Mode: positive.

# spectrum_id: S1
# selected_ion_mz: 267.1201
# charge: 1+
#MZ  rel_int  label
67.0546  1
79.0544  1
81.0701  2  C6H9+
85.0285  2  C4H5O2+
89.0598  1
107.0855  3  C8H11+
125.0961  13  C8H13O+
126.0995  1
143.1066  1
185.1172  3  C10H17O3+
207.0993  34  C10H16NaO3+
208.1026  2
244.9359  2
267.1201  100  C12H20NaO5+ (precursor)
Ion C12H20NaO5+, likely [M+Na]+ of C12H20O5; structure open. Elutes at 3.6 min.
Structure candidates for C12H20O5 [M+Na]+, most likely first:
[(3R,5R,6S)-5-acetyloxy-2,4,6-trimethyloxan-3-yl] acetate, CC(=O)OC1C(C)OC(C)C(OC(C)=O)C1C: 10%
[(4S,5R)-2-acetyloxy-4,5,6-trimethyloxan-3-yl] acetate, CC(=O)OC1OC(C)C(C)C(C)C1OC(C)=O: 8%
CC(=O)OC1C(C)OC(C)C(C)C1OC(C)=O: 6%
(4-acetyloxy-3,6-dimethyloxan-2-yl)methyl acetate, CC(=O)OCC1OC(C)CC(OC(C)=O)C1C: 5%
CC(=O)OC1OC(C)C(OC(C)=O)C(C)C1C: 5%
other: 66%

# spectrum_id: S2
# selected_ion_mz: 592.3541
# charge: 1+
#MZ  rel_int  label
73.0286  100  C3H5O2+
87.0441  7  C4H7O2+
89.0597  67  C4H9O2+
117.0545  3
131.0702  2
133.0859  38
177.1121  9  C8H17O4+
205.1070  6  C9H17O5+
Ion C25H54NO14+, likely [M+NH4]+ of C25H50O14; structure open. Class: Carboxylic acids and derivatives. Elutes at 3.2 min.
Structure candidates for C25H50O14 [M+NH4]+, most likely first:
O=COCCOCCOCCOCCOCCOCCOCCOCCOCCOCCOCCOCCO (in silico): 19%
COC(=O)COCCOCCOCCOCCOCCOCCOCCOCCOCCOCCOCCO: 5%
O=C(O)CCOCCOCCOCCOCCOCCOCCOCCOCCOCCOCCOCCO: 4%
other: 72%

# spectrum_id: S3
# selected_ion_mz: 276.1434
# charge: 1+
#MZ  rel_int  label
69.0702  5  C5H9+
79.0544  44  C6H7+
93.0700  3
97.0648  100  C6H9O+
98.0680  3
121.1010  4
139.0752  6  C8H11O2+
157.0861  2
199.0963  15  C10H15O4+
214.1116  3
214.1799  2
223.1169  9  C9H19O6+
225.1135  4
232.1224  5
234.1186  2
234.9517  15
241.1270  3
243.1238  4
257.9671  3
Ion C12H22NO6+, likely [M+NH4]+ of C12H18O6; structure open. Class: Carboxylic acids and derivatives. Elutes at 3.9 min.
Structure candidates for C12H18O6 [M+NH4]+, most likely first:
(3,4-diacetyloxycyclohexyl) acetate, CC(=O)OC1CCC(OC(C)=O)C(OC(C)=O)C1: 6%
(2,3-diacetyloxycyclohexyl) acetate, CC(=O)OC1CCCC(OC(C)=O)C1OC(C)=O: 5%
[(2R,3S)-2,3-diacetyloxyhex-5-enyl] acetate, C=CCC(OC(C)=O)C(COC(C)=O)OC(C)=O: 4%
2,2-bis(acetyloxymethyl)but-3-enyl acetate, C=CC(COC(C)=O)(COC(C)=O)COC(C)=O: 3%
2,3-bis(acetyloxymethyl)but-3-enyl acetate, C=C(COC(C)=O)C(COC(C)=O)COC(C)=O: 3%
other: 79%

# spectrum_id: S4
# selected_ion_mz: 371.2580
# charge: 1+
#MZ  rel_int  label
81.0700  12  C6H9+
89.0597  100
93.0700  9  C7H9+
95.0855  16  C7H11+
105.0700  9  C8H9+
107.0855  11  C8H11+
119.0856  9  C9H11+
121.0648  12  C8H9O+
121.1011  12  C9H13+
131.0854  10  C10H11+
133.0859  48
133.1008  11
143.0854  8  C11H11+
145.1012  21  C11H13+
147.1166  9  C11H15+
157.1013  20  C12H13+
159.1168  19  C12H15+
171.1167  12  C13H15+
173.1326  7  C13H17+
177.1121  12
183.1167  11  C14H15+
185.1325  10  C14H17+
197.1324  20  C15H17+
199.1480  9  C15H19+
209.1331  8  C16H17+
211.1481  20  C16H19+
223.1483  7  C17H19+
225.1635  11  C17H21+
229.1586  7  C16H21O+
245.1542  7  C16H21O2+
252.1871  10  C19H24+•
317.2264  11  C24H29+
335.2366  24  C24H31O+
353.2477  98  C24H33O2+
354.2507  10
371.2558  50  C24H35O3+ (precursor)
Composition C24H35O3+; not identified further. Class: Steroids and steroid derivatives. Elutes at 4.0 min.

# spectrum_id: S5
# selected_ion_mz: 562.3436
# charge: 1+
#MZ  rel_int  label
87.0441  100  C4H7O2+
89.0596  25  C4H9O2+
131.0703  3
133.0859  13
177.1121  3
219.1228  2
Ion C24H52NO13+, likely [M+NH4]+ of C24H48O13; structure open. Class: Organooxygen compounds. Elutes at 3.2 min.
Structure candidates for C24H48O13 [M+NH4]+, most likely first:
CC(=O)OCCOCCOCCOCCOCCOCCOCCOCCOCCOCCOCCO (in silico): 22%
other: 78%

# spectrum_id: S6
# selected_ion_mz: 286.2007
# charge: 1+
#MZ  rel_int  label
60.0812  10  C3H10N+
85.0285  100  C4H5O2+
97.1012  5  C7H13+
125.0961  2
144.1018  2
227.1279  12  C12H19O4+
286.2008  40  C15H28NO4+ (precursor)
Composition C15H28NO4+; not identified further. Elutes at 3.5 min.

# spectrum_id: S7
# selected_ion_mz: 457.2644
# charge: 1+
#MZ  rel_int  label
73.0287  2
87.0441  100  C4H7O2+
88.0474  2
89.0597  27  C4H9O2+
115.0753  8  C6H11O2+
131.0703  3
133.0859  13
177.1122  2
Composition C20H41O11+; not identified further. Class: Organooxygen compounds. Elutes at 3.1 min.

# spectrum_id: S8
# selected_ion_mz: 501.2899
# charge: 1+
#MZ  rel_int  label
73.0287  2
87.0441  100  C4H7O2+
89.0597  30  C4H9O2+
115.0753  7  C6H11O2+
131.0703  3
133.0859  16
177.1122  3
Composition C22H45O12+; not identified further. Elutes at 3.2 min.

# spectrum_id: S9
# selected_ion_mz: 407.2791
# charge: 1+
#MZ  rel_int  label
67.0546  12  C5H7+
71.0496  13  C4H7O+
73.0287  36  C3H5O2+
79.0544  24  C6H7+
81.0701  16  C6H9+
87.0442  14  C4H7O2+
89.0597  48
91.0543  17  C7H7+
93.0699  24  C7H9+
95.0856  16  C7H11+
97.0648  26  C6H9O+
105.0700  24  C8H9+
107.0857  22  C8H11+
109.1011  15  C8H13+
119.0855  13  C9H11+
121.1011  23  C9H13+
131.0855  42  C10H11+
133.0861  28
133.1014  44
145.1012  12  C11H13+
147.1169  16  C11H15+
149.0961  35  C10H13O+
151.1117  11  C10H15O+
157.1013  24  C12H13+
159.1169  23  C12H15+
161.1327  12  C12H17+
197.1322  10  C15H17+
209.1174  12  C12H17O3+
269.1385  18  C14H21O5+
271.1533  12  C14H23O5+
307.2404  25
325.2532  16  C23H33O+
335.2370  19  C24H31O+
353.2479  100  C24H33O2+
354.2506  16
371.2588  31  C24H35O3+
Composition C24H39O5+; not identified further. Elutes at 4.0 min.

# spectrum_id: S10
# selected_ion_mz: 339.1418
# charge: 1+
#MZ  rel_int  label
67.0547  2
79.0543  6  C6H7+
81.0701  3
86.0968  2
87.0442  4  C4H7O2+
89.0595  3
93.0700  4  C7H9+
95.0854  5  C7H11+
107.0857  2
109.1011  3  C8H13+
119.0857  5  C9H11+
137.0962  32  C9H13O+
138.0994  2
197.1173  12  C11H17O3+
219.0993  25  C11H16NaO3+
220.1034  2
279.0573  2
279.1201  83  C13H20NaO5+
279.1543  6
280.1231  6
339.1417  100  C15H24NaO7+ (precursor)
Ion C15H24NaO7+, likely [M+Na]+ of C15H24O7; structure open. Elutes at 3.8 min.
Structure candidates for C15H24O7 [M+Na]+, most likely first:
CC(=O)OCC(OC(C)=O)C1(C)CCC(C(C)OC(C)=O)O1: 9%
CC(=O)OC(C)C1OC(OC(C)=O)C(OC(C)=O)C(C)C1C: 8%
CC(=O)OCC1CC(C)C(OC(C)=O)C(OC(C)=O)C(C)O1: 7%
CCC1OC(COC(C)=O)C(OC(C)=O)C(C)C1OC(C)=O: 4%
other: 72%

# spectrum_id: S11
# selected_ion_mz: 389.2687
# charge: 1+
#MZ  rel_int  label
73.0286  11  C3H5O2+
81.0700  14  C6H9+
89.0598  100
90.0631  9
93.0699  13  C7H9+
95.0855  16  C7H11+
105.0698  8  C8H9+
107.0855  15  C8H11+
109.1013  8  C8H13+
119.0860  9  C9H11+
121.1014  9  C9H13+
131.0856  15  C10H11+
133.0860  53
133.1007  13
145.1013  15  C11H13+
149.0961  8  C10H13O+
157.1012  16  C12H13+
159.1170  16  C12H15+
171.1164  10  C13H15+
177.1117  11
183.1171  9  C14H15+
185.1330  11  C14H17+
197.1323  18  C15H17+
209.1328  8  C16H17+
211.1482  17  C16H19+
225.1645  9  C17H21+
235.1487  9
269.1174  8
317.2262  13  C24H29+
335.2372  32  C24H31O+
353.2477  93  C24H33O2+
354.2500  12
371.2036  93
371.2572  59  C24H35O3+
372.2101  8
372.2624  8
Composition C24H37O4+; not identified further. Elutes at 4.0 min.

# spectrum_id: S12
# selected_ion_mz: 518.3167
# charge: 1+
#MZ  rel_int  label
87.0441  100  C4H7O2+
88.0474  2
89.0597  23  C4H9O2+
131.0703  3
133.0859  14
177.1121  4
219.1229  2
Ion C22H48NO12+, likely [M+NH4]+ of C22H44O12; structure open. Class: Carboxylic acids and derivatives. Elutes at 3.2 min.
Structure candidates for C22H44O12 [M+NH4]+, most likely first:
CC(=O)OCCOCCOCCOCCOCCOCCOCCOCCOCCOCCO (in silico): 21%
COC(=O)CCOCCOCCOCCOCCOCCOCCOCCOCCOCCO: 3%
other: 76%

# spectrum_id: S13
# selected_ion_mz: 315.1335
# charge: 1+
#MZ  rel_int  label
98.9754  3
134.0600  5  C8H8NO+
152.0708  5  C8H10NO2+
172.0754  3
186.0909  3
190.9866  2
199.1229  5  C13H15N2+
212.0943  4
227.1180  100  C14H15N2O+
228.1212  6
241.1336  5  C15H17N2O+
251.1179  4
253.1332  13  C16H17N2O+
255.1127  50  C15H15N2O2+
256.1164  3
269.1281  43  C16H17N2O2+
270.1347  3
287.1385  47  C16H19N2O3+
288.1422  3
292.1241  2
297.1227  26  C17H17N2O3+
315.1327  6  C17H19N2O4+ (precursor)
Ion C17H19N2O4+, likely [M+H]+ of C17H18N2O4; structure open. Class: Tetrapyrroles and derivatives. Elutes at 3.8 min.
Structure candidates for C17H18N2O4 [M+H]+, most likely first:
C=CC1=C(C)C(=O)NC1=Cc1[nH]c(C=O)c(CCC(=O)O)c1C: 18%
C=CC1=C(C)C(=Cc2[nH]c(C=O)c(CCC(=O)O)c2C)NC1=O: 6%
other: 76%

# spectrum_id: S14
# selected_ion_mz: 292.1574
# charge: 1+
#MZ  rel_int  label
55.0548  4
57.0703  3
67.0545  9  C5H7+
69.0340  5  C4H5O+
69.0702  37  C5H9+
70.0654  6
71.0494  9  C4H7O+
79.0546  12  C6H7+
81.0701  22  C6H9+
83.0856  15  C6H11+
85.0284  4
87.0442  42  C4H7O2+
88.0756  12
93.0700  23  C7H9+
95.0855  60  C7H11+
97.0649  16  C6H9O+
99.0439  6  C5H7O2+
107.0855  19  C8H11+
109.1011  24  C8H13+
111.0805  6  C7H11O+
111.1168  7  C8H15+
116.9860  3
119.0856  19  C9H11+
123.1162  3
135.1168  72  C10H15+
137.0962  77  C9H13O+
143.0892  22  C8H15S+
153.1275  100  C10H17O+
154.1310  6
155.1068  63  C9H15O2+
171.1379  22  C10H19O2+
201.1122  17  C10H17O4+
215.1278  26  C11H19O4+
246.1524  3
275.1304  38  C13H23O4S+
292.1574  10  C13H26NO4S+ (precursor)
Ion C13H26NO4S+, likely [M+NH4]+ of C13H22O4S; structure open. Elutes at 4.0 min.

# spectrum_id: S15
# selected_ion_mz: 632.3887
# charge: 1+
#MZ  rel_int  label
55.0548  9  C4H7+
67.0546  8  C5H7+
71.0494  6  C4H7O+
73.0288  11  C3H5O2+
73.0650  5  C4H9O+
79.0544  15  C6H7+
81.0336  15  C5H5O+
81.0700  8  C6H9+
83.0494  11  C5H7O+
83.0857  7  C6H11+
87.0442  31  C4H7O2+
89.0598  100  C4H9O2+
91.0543  7  C7H7+
93.0700  8  C7H9+
95.0490  9  C6H7O+
95.0855  7  C7H11+
97.0648  5  C6H9O+
99.0440  6  C5H7O2+
105.0700  8  C8H9+
107.0491  4  C7H7O+
107.0856  10  C8H11+
109.1013  4  C8H13+
111.0807  4
113.0596  7  C6H9O2+
131.0703  6  C6H11O3+
131.0855  6  C10H11+
133.0860  52
175.0964  5  C8H15O4+
177.1124  14  C8H17O4+
199.1324  12  C11H19O3+
201.1121  69  C10H17O4+
202.1154  4
245.1381  42  C12H21O5+
271.1536  5  C14H23O5+
289.1634  11  C14H25O6+
447.3465  7
Ion C28H58NO14+, likely [M+NH4]+ of C28H54O14; structure open. Elutes at 3.9 min.
Structure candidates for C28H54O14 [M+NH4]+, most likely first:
O=C(CCCCCCC(=O)OCCOCCOCCOCCOCCO)OCCOCCOCCOCCOCCO (in silico): 13%
O=C(O)CCCCCCC(=O)OCCOCCOCCOCCOCCOCCOCCOCCOCCOCCO (in silico): 6%
other: 81%

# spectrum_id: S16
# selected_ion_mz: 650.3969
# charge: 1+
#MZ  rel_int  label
59.0495  5  C3H7O+
73.0286  3
73.0650  2
79.0544  2
81.0335  2
87.0441  52  C4H7O2+
89.0597  100  C4H9O2+
90.0628  2
95.0492  3
103.0390  88  C4H7O3+
103.0754  4  C5H11O2+
107.0703  4
113.0597  8  C6H9O2+
117.0909  3
121.0858  3
129.0544  2
131.0703  13  C6H11O3+
133.0859  69
147.0652  13  C6H11O4+
163.0964  3
175.0966  5  C8H15O4+
177.1122  16  C8H17O4+
191.0912  7  C8H15O5+
207.1229  3
221.1393  2
235.1174  5  C10H19O6+
447.3476  5
Ion C28H60NO15+, likely [M+NH4]+ of C28H56O15; structure open. Class: Carboxylic acids and derivatives. Elutes at 3.1 min.
Structure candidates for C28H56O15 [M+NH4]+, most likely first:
CCOC(=O)COCCOCCOCCOCCOCCOCCOCCOCCOCCOCCOCCOCCO (in silico): 6%
COC(=O)CCOCCOCCOCCOCCOCCOCCOCCOCCOCCOCCOCCOCCO: 4%
other: 90%

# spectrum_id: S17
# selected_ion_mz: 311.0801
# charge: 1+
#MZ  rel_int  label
68.0498  2
92.0494  19  C6H6N+
108.0444  34  C6H6NO+
110.0600  3  C6H8NO+
127.0501  2  C5H7N2O2+
154.0612  3  C6H8N3O2+
155.0690  5
156.0114  64  C6H6NO2S+
156.0768  78  C6H10N3O2+
157.0151  2
157.0808  2
173.0583  3
218.0231  13  C6H8N3O4S+
230.0798  3
245.1031  19  C12H13N4O2+
311.0802  100  C12H15N4O4S+ (precursor)
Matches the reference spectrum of Sulfadimethoxine. Formula C12H14N4O4S, ion [M+H]+, structure c1(NS(=O)(=O)c2ccc(N)cc2)cc(OC)nc(OC)n1. The isomer Sulfadoxine (COc1ncnc(NS(=O)(=O)c2ccc(N)cc2)c1OC) fits about as well. Elutes at 3.6 min.

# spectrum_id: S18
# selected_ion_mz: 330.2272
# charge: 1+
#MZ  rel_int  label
60.0812  14  C3H10N+
67.0546  23  C5H7+
81.0700  4
83.0856  3
85.0285  19  C4H5O2+
86.0965  3
109.1012  100  C8H13+
110.1045  3
127.1117  59  C8H15O+
128.1151  2
133.1008  2
144.1018  5  C7H14NO2+
145.0494  4  C6H9O4+
160.1334  3
174.0723  2
187.1325  2
196.0851  2
271.1536  8  C14H23O5+
330.2275  90  C17H32NO5+ (precursor)
Ion C17H32NO5+, likely [M+H]+ of C17H31NO5; structure open. Elutes at 3.7 min.

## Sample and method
Organism: Homo sapiens
MS platform: Q Exactive
Study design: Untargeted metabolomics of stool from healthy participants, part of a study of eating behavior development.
Method: C18 RP-UHPLC, Q Exactive, positive mode
Material: stool
Clinical group: healthy
Extract: ethanol-water (9:1)
Study: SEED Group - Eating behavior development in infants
Keywords: Metabolomics
